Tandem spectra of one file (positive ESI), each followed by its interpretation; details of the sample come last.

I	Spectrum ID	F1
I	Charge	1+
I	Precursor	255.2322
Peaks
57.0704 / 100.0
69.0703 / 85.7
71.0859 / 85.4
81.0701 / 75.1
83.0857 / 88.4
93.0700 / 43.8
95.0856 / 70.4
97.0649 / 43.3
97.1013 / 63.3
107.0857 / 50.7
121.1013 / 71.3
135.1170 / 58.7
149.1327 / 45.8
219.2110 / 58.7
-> Ion formula C16H31O2+; adduct and structure open. Confidence 1.00. Retention 4.0 min.
Assigned peaks: 57.0704 = C4H9+; 69.0703 = C5H9+; 71.0859 = C5H11+; 81.0701 = C6H9+; 83.0857 = C6H11+; 93.0700 = C7H9+; 95.0856 = C7H11+; 97.0649 = C6H9O+; 97.1013 = C7H13+; 107.0857 = C8H11+; 135.1170 = C10H15+; 219.2110 = C16H27+

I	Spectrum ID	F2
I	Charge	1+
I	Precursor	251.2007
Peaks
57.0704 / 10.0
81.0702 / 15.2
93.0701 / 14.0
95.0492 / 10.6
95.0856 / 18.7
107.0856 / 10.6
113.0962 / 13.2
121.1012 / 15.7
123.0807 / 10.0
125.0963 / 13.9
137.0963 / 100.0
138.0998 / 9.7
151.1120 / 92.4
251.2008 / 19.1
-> Ion formula C16H27O2+; adduct and structure open. Confidence 1.00. Retention 4.0 min.
Assigned peaks: 57.0704 = C4H9+; 81.0702 = C6H9+; 93.0701 = C7H9+; 95.0492 = C6H7O+; 95.0856 = C7H11+; 107.0856 = C8H11+; 113.0962 = C7H13O+; 137.0963 = C9H13O+; 151.1120 = C10H15O+; 251.2008 = precursor

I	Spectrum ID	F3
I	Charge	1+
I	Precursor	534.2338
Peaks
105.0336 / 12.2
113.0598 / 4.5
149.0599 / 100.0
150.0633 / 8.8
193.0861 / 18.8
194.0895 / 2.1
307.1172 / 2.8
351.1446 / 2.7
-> C27H36NO10+; most likely C27H32O10 as [M+NH4]+. No structure assigned. Confidence 0.97. Retention 4.0 min.
Assigned peaks: 105.0336 = C7H5O+; 113.0598 = C6H9O2+; 149.0599 = C9H9O2+; 193.0861 = C11H13O3+
Ranked candidates for C27H32O10 [M+NH4]+: 0.20 O=C(CCCC(=O)OCCOCCOC(=O)c1ccccc1)OCCOCCOC(=O)c1ccccc1 (in silico); 0.80 not listed

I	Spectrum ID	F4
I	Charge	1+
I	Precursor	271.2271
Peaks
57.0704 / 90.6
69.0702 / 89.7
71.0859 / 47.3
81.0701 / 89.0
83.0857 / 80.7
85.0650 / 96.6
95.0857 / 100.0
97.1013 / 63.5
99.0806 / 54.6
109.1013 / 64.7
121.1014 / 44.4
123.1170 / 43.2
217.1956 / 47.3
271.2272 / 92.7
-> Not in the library, but it fragments like FA 18:2;O offset by -26.0157 = -C2H2. Ion C16H31O3+, neutral C16H30O3. Suggests C2H2 fewer. Treat the relationship as a lead only. Retention 4.1 min.
Assigned peaks: 57.0704 = C4H9+; 69.0702 = C5H9+; 71.0859 = C5H11+; 81.0701 = C6H9+; 83.0857 = C6H11+; 85.0650 = C5H9O+; 95.0857 = C7H11+; 97.1013 = C7H13+; 99.0806 = C6H11O+; 109.1013 = C8H13+; 123.1170 = C9H15+; 217.1956 = C16H25+; 271.2272 = precursor

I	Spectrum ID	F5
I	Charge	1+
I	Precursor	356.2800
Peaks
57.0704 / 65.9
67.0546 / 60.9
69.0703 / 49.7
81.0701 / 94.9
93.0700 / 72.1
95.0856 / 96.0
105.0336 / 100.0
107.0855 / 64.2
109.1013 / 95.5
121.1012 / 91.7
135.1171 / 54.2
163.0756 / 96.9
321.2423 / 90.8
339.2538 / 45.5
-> C20H38NO4+; most likely C20H34O4 as [M+NH4]+. No structure assigned. Confidence 0.97. Retention 4.1 min.
Assigned peaks: 57.0704 = C4H9+; 67.0546 = C5H7+; 69.0703 = C5H9+; 81.0701 = C6H9+; 93.0700 = C7H9+; 95.0856 = C7H11+; 105.0336 = C7H5O+; 107.0855 = C8H11+; 109.1013 = C8H13+; 135.1171 = C10H15+; 163.0756 = C10H11O2+; 321.2423 = C20H33O3+; 339.2538 = C20H35O4+

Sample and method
Organism or sample type: Homo sapiens
MS platform: Q Exactive
Method: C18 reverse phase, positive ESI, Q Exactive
Extract: ethanol-water (9:1)
Material: oral cavity swab
Time: day 1
